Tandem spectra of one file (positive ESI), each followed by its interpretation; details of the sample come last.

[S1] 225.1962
81.0706;8 [C6H9+] | 93.0705;7 [C7H9+] | 95.0862;7 [C7H11+] | 101.9504;10 | 107.0858;9 [C8H11+] | 109.0654;7 [C7H9O+] | 109.1015;15 [C8H13+] | 110.0968;8 [C7H12N+] | 124.1122;12 [C8H14N+] | 138.1278;10 [C9H16N+ (loss of C4H9NO)] | 143.0258;10 | 160.9868;11 | 163.1481;9 [C12H19+ (loss of CH6N2O)] | 180.1747;100 [C12H22N+ (loss of CH3NO)] | 189.1276;7 | 190.1593;6 [C13H20N+ (loss of H2O + NH3)] | 208.1698;13 [C13H22NO+ (loss of NH3)] | 225.1967;10 [precursor]
Best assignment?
Composition C13H25N2O+; not identified further. RT = 495 s

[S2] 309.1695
91.0546;2 | 93.0704;2 | 107.0495;4 [C7H7O+] | 113.0599;2 | 119.0493;4 | 121.0652;1 | 123.0805;2 | 133.0652;4 [C9H9O+] | 135.0806;15 [C9H11O+] | 143.0704;5 [C7H11O3+] | 145.0860;13 [C7H13O3+] | 147.0804;12 [C10H11O+] | 149.0597;2 | 165.0916;1 | 175.1119;100 [C12H15O+] | 191.1063;4 [C12H15O2+] | 235.1322;3 | 309.1678;6 [precursor]
Annotation?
Composition C17H25O5+; not identified further. RT = 497 s

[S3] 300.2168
79.0549;51 [C6H7+] | 81.0706;78 [C6H9+] | 83.0862;77 [C6H11+] | 91.0547;48 [C7H7+] | 93.0704;100 [C7H9+] | 95.0497;55 [C6H7O+] | 95.0860;70 [C7H11+] | 107.0860;74 [C8H11+] | 119.0858;51 [C9H11+] | 121.1014;63 [C9H13+] | 123.0806;47 [C8H11O+] | 131.0856;47 [C10H11+] | 135.0805;74 [C9H11O+] | 145.1014;49 [C11H13+] | 149.0962;58 [C10H13O+] | 153.0911;78 [C9H13O2+] | 247.1693;50 [C16H23O2+ (loss of 2 H2O + NH3)] | 265.1802;57 [C16H25O3+ (loss of H2O + NH3)]
What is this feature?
Likely formula C16H26O4 ([M+NH4]+, ion C16H30NO4+). RT = 499 s

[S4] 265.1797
79.0550;27 [C6H7+] | 81.0706;52 [C6H9+] | 83.0860;31 [C6H11+] | 91.0548;22 [C7H7+] | 93.0703;37 [C7H9+] | 95.0496;34 [C6H7O+] | 95.0861;38 [C7H11+] | 107.0860;22 [C8H11+] | 109.0654;23 [C7H9O+] | 119.0858;25 [C9H11+] | 123.0804;29 [C8H11O+] | 131.0854;23 [C10H11+] | 135.0805;34 [C9H11O+] | 145.1013;25 [C11H13+] | 149.0962;30 [C10H13O+] | 163.1116;36 [C11H15O+] | 247.1693;47 [C16H23O2+ (loss of H2O)] | 265.1792;100 [precursor]
Which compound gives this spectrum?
Composition C16H25O3+; not identified further. Possibly an in-source product of S3. RT = 500 s

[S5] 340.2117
97.1018;14 [C7H13+] | 107.0859;8 [C8H11+] | 111.0444;81 [C6H7O2+] | 124.0760;18 [C7H10NO+] | 125.0964;29 [C8H13O+] | 143.1067;35 [C8H15O2+] | 152.1070;19 [C9H14NO+] | 153.0910;100 [C9H13O2+] | 170.1173;12 [C9H16NO2+] | 206.1539;16 [C13H20NO+] | 234.1488;14 [C14H20NO2+] | 252.1594;23 [C14H22NO3+ (loss of C4H8O2)] | 270.1700;27 [C14H24NO4+ (loss of C4H6O)] | 294.2053;9 | 304.1908;8 [C18H26NO3+ (loss of 2 H2O)] | 317.1126;17 | 322.2011;62 [C18H28NO4+ (loss of H2O)] | 340.2128;8 [precursor]
What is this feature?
Composition C18H30NO5+; not identified further. RT = 500 s

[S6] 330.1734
81.0705;18 [C6H9+] | 83.0861;3 | 90.9773;2 | 95.0859;4 [C7H11+] | 97.1016;2 | 121.1014;5 [C9H13+] | 123.1171;100 [C9H15+] | 141.1274;64 [C9H17O+] | 158.0270;2 | 172.0432;4 [C7H10NO2S+] | 259.1695;2 | 262.1262;5 [C15H20NOS+ (loss of CH8O3)] | 277.1803;4 | 280.1367;4 [C15H22NO2S+ (loss of CH6O2)] | 294.1519;22 [C16H24NO2S+ (loss of 2 H2O)] | 295.1905;3 | 298.1465;4 | 312.1628;65 [C16H26NO3S+ (loss of H2O)]
What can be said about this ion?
Likely formula C16H27NO4S ([M+H]+, ion C16H28NO4S+). RT = 507 s

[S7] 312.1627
81.0705;22 [C6H9+] | 83.0501;3 | 83.0864;3 | 95.0858;5 [C7H11+] | 109.1021;3 | 110.0607;5 [C6H8NO+] | 121.1015;7 [C9H13+] | 123.1171;100 [C9H15+] | 136.0764;4 | 141.1275;51 [C9H17O+] | 172.0432;4 | 248.2012;5 [C16H26NO+ (loss of O2S)] | 262.1268;5 [C15H20NOS+ (loss of CH6O2)] | 276.1974;9 | 280.1379;4 [C15H22NO2S+ (loss of CH4O)] | 294.1524;20 [C16H24NO2S+ (loss of H2O)] | 294.2060;21 | 312.1626;33 [precursor]
What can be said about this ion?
Composition C16H26NO3S+; not identified further. May be an in-source fragment of S6. RT = 508 s

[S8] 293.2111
107.0859;8 [C8H11+] | 119.0859;4 | 121.1015;5 [C9H13+] | 123.0807;3 | 133.1014;4 | 135.1170;7 [C10H15+] | 147.1170;7 [C11H15+] | 149.0962;6 [C10H13O+] | 151.1118;8 [C10H15O+] | 161.1324;3 | 163.1118;18 [C11H15O+] | 175.1482;5 [C13H19+] | 177.1274;3 | 229.1949;3 | 247.2056;26 [C17H27O+ (loss of CH2O2)] | 257.1903;5 [C18H25O+ (loss of 2 H2O)] | 275.2006;100 [C18H27O2+ (loss of H2O)] | 293.2132;7 [precursor]
Annotation?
Composition C18H29O3+; not identified further. RT = 508 s

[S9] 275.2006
93.0704;8 [C7H9+] | 95.0861;10 [C7H11+] | 105.0702;9 [C8H9+] | 107.0860;14 [C8H11+] | 119.0858;8 [C9H11+] | 121.1015;9 [C9H13+] | 133.1015;8 [C10H13+] | 135.1172;13 [C10H15+] | 145.1012;8 [C11H13+] | 147.1171;14 [C11H15+] | 149.0960;10 [C10H13O+] | 151.1116;8 [C10H15O+] | 163.1116;25 [C11H15O+] | 175.1483;8 [C13H19+] | 210.9505;15 | 247.2056;44 [C17H27O+ (loss of CO)] | 257.1897;9 [C18H25O+ (loss of H2O)] | 275.2007;100 [precursor]
Identity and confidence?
Composition C18H27O2+; not identified further. May be an in-source fragment of S8. RT = 509 s

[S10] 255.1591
95.0861;6 [C7H11+] | 97.0652;3 | 107.0861;3 | 109.1016;15 [C8H13+] | 111.0812;4 | 121.1015;3 | 123.0805;4 | 125.0961;5 [C8H13O+] | 135.0802;3 | 137.0961;7 [C9H13O+] | 139.0755;12 [C8H11O2+] | 149.1326;9 [C11H17+] | 151.1483;10 [C11H19+] | 167.1432;7 [C11H19O+ (loss of C3H4O3)] | 191.1429;4 [C13H19O+ (loss of CH2O2 + H2O)] | 193.1594;4 | 195.1381;100 [C12H19O2+ (loss of C2H4O2)] | 255.1593;19 [precursor]
What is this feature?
Composition C14H23O4+; not identified further. RT = 510 s

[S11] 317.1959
81.0705;6 [C6H9+] | 83.0498;16 [C5H7O+] | 83.0863;3 | 93.0704;9 [C7H9+] | 95.0861;8 [C7H11+] | 97.0653;11 [C6H9O+] | 101.0602;77 [C5H9O2+] | 107.0860;11 [C8H11+] | 109.1014;5 [C8H13+] | 111.0444;100 [C6H7O2+] | 111.0812;4 [C7H11O+] | 129.0548;74 [C6H9O3+] | 135.1169;47 [C10H15+] | 147.0652;42 [C6H11O4+] | 153.1274;67 [C10H17O+] | 171.1380;43 [C10H19O2+] | 281.1747;20 [C16H25O4+ (loss of 2 H2O)] | 299.1851;10 [C16H27O5+ (loss of H2O)]
Annotation?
Likely formula C16H28O6 ([M+H]+, ion C16H29O6+). RT = 512 s

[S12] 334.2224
81.0704;6 [C6H9+] | 83.0498;10 [C5H7O+] | 83.0860;5 [C6H11+] | 93.0706;6 [C7H9+] | 95.0859;10 [C7H11+] | 97.0652;13 [C6H9O+] | 101.0602;72 [C5H9O2+] | 107.0859;7 [C8H11+] | 111.0445;100 [C6H7O2+] | 129.0549;76 [C6H9O3+] | 135.1169;43 [C10H15+] | 147.0652;54 [C6H11O4+] | 153.1275;67 [C10H17O+] | 171.1380;83 [C10H19O2+] | 281.1744;38 [C16H25O4+ (loss of 2 H2O + NH3)] | 293.1720;4 | 299.1854;42 [C16H27O5+ (loss of H2O + NH3)] | 317.1956;8
Identity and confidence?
Likely formula C16H28O6 ([M+NH4]+, ion C16H32NO6+). RT = 512 s.
Chance of each structure for C16H28O6 [M+NH4]+: O=C(O)CCCCCCCCCOC(=O)CCCCC(=O)O (in silico) 0.17 | none of these 0.83

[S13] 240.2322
79.0549;3 [C6H7+] | 81.0705;16 [C6H9+] | 83.0861;4 [C6H11+] | 93.0705;5 [C7H9+] | 95.0860;32 [C7H11+] | 97.1017;3 [C7H13+] | 107.0859;6 [C8H11+] | 109.1017;10 [C8H13+] | 121.1015;10 [C9H13+] | 123.0805;3 [C8H11O+] | 135.1172;3 | 145.1009;3 | 177.1642;4 [C13H21+ (loss of C2H9NO)] | 183.1747;4 [C12H23O+ (loss of C3H7N)] | 187.1482;7 | 222.0407;7 | 223.1697;8 | 240.2322;100 [precursor]
Which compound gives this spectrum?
Composition C15H30NO+; not identified further. RT = 513 s

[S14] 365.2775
81.0707;1 | 93.0706;2 | 95.0860;2 | 107.0860;1 | 123.0813;1 | 126.0528;40 [C4H9NNaO2+] | 147.1176;1 | 149.0964;2 | 183.1747;2 | 206.9302;1 | 240.2076;1 | 240.2323;26 [C15H30NO+] | 262.2142;41 [C15H29NNaO+] | 307.1516;1 | 307.2721;54 [C17H36N2NaO+ (loss of C2H2O2)] | 321.2856;1 | 347.2198;1 | 365.2770;100 [precursor]
Annotation?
[M+Na]+ of C19H38N2O3: Lauramidopropyl betaine, CCCCCCCCCCCC(=O)NCCC[N+](C)(C)CC(=O)[O-], or an isomer much like it. Class: Carboxylic acids and derivatives. RT = 514 s.
Chance of each structure for C19H38N2O3 [M+Na]+: Lauramidopropyl betaine, CCCCCCCCCCCC(=O)NCCC[N+](C)(C)CC(=O)[O-] 0.93 | none of these 0.07

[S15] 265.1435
83.0498;5 [C5H7O+] | 121.0287;10 [C7H5O2+] | 137.0959;1 | 149.0598;100 [C9H9O2+] | 219.1381;39 [C14H19O2+ (loss of CH2O2)] | 247.1329;52 [C15H19O3+ (loss of H2O)] | 265.1428;2 [precursor]
Annotation?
Composition C15H21O4+; not identified further. RT = 518 s

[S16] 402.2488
139.1122;3 | 149.0959;2 | 167.1069;21 [C10H15O2+] | 173.0964;3 | 177.0907;4 | 191.1067;8 [C12H15O2+] | 209.1169;8 [C12H17O3+] | 219.1019;25 [C13H15O3+] | 229.1581;3 | 237.1123;10 | 247.1693;22 | 265.1799;49 [C16H25O3+] | 275.1642;22 [C17H23O3+] | 293.1387;10 | 293.1746;48 [C17H25O4+] | 311.1491;4 | 349.2017;13 [C20H29O5+ (loss of 2 H2O + NH3)] | 367.2116;100 [C20H31O6+ (loss of H2O + NH3)]
What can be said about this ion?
Likely formula C20H32O7 ([M+NH4]+, ion C20H36NO7+). RT = 521 s

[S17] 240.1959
83.0862;1 | 111.0444;69 [C6H7O2+] | 128.1435;11 [C8H18N+] | 130.1592;100 [C8H20N+] | 240.1955;7 [precursor]
What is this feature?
Likely formula C14H25NO2 ([M+H]+, ion C14H26NO2+). RT = 522 s.
Chance of each structure for C14H25NO2 [M+H]+: [5-[(octylamino)methyl]furan-2-yl]methanol, CCCCCCCCNCc1ccc(CO)o1 0.45 | [5-[(dibutylamino)methyl]furan-2-yl]methanol, CCCCN(CCCC)Cc1ccc(CO)o1 0.24 | [5-[[bis(2-methylpropyl)amino]methyl]furan-2-yl]methanol, CC(C)CN(Cc1ccc(CO)o1)CC(C)C 0.04 | none of these 0.27

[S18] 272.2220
81.0705;7 [C6H9+] | 83.0861;4 [C6H11+] | 95.0860;11 [C7H11+] | 97.1017;5 [C7H13+] | 109.1015;10 [C8H13+] | 121.1014;7 [C9H13+] | 124.1121;3 | 135.1168;7 [C10H15+] | 138.1278;7 [C9H16N+] | 152.1434;8 [C10H18N+] | 191.1795;9 [C14H23+ (loss of CH7NO3)] | 208.2060;21 [C14H26N+ (loss of CH2O2 + H2O)] | 209.1902;4 | 218.1898;4 | 226.2166;5 [C14H28NO+ (loss of CH2O2)] | 236.2009;7 [C15H26NO+ (loss of 2 H2O)] | 237.1845;4 [C15H25O2+ (loss of H2O + NH3)] | 254.2114;100 [C15H28NO2+ (loss of H2O)]
Identity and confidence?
Likely formula C15H29NO3 ([M+H]+, ion C15H30NO3+). RT = 530 s.
Chance of each structure for C15H29NO3 [M+H]+: 15-amino-15-oxopentadecanoic acid, NC(=O)CCCCCCCCCCCCCC(=O)O (in silico) 0.16 | none of these 0.84

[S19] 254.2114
81.0705;16 [C6H9+] | 83.0861;10 [C6H11+] | 93.0705;9 [C7H9+] | 95.0860;27 [C7H11+] | 97.1016;9 [C7H13+] | 107.0859;9 [C8H11+] | 109.1016;20 [C8H13+] | 121.1014;15 [C9H13+] | 124.1122;8 [C8H14N+] | 135.1171;13 [C10H15+] | 138.1277;13 [C9H16N+] | 152.1436;14 [C10H18N+] | 166.1588;8 [C11H20N+ (loss of C4H8O2)] | 191.1797;14 [C14H23+ (loss of CH5NO2)] | 208.2060;40 [C14H26N+ (loss of CH2O2)] | 209.1902;7 [C14H25O+ (loss of CH3NO)] | 236.2007;8 [C15H26NO+ (loss of H2O)] | 254.2116;100 [precursor]
Best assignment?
Composition C15H28NO2+; not identified further. RT = 530 s

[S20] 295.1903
81.0705;7 [C6H9+] | 95.0860;4 | 109.0651;4 | 111.0444;13 [C6H7O2+] | 121.1014;4 | 135.1169;5 [C10H15+] | 137.0598;100 [C8H9O2+] | 147.1169;5 [C11H15+] | 149.0961;4 | 161.0961;6 [C11H13O+] | 163.1118;3 | 175.1118;6 [C12H15O+] | 203.1794;9 [C15H23+ (loss of C2H4O4)] | 213.1637;4 [C16H21+ (loss of CH6O4)] | 231.1743;14 [C16H23O+ (loss of CH2O2 + H2O)] | 249.1848;13 [C16H25O2+ (loss of CH2O2)] | 277.1798;46 [C17H25O3+ (loss of H2O)] | 295.1901;16 [precursor]
Annotation?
Composition C17H27O4+; not identified further. RT = 533 s

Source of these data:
Organism: Pseudo-nitzschia pungens
MS platform: Q Exactive
Extract: 20% methanol
Method: Q Exactive, positive mode, top5 DDA
Material: cell extract
Study: Pseudonitzschia Cell Extracts 191228
Repository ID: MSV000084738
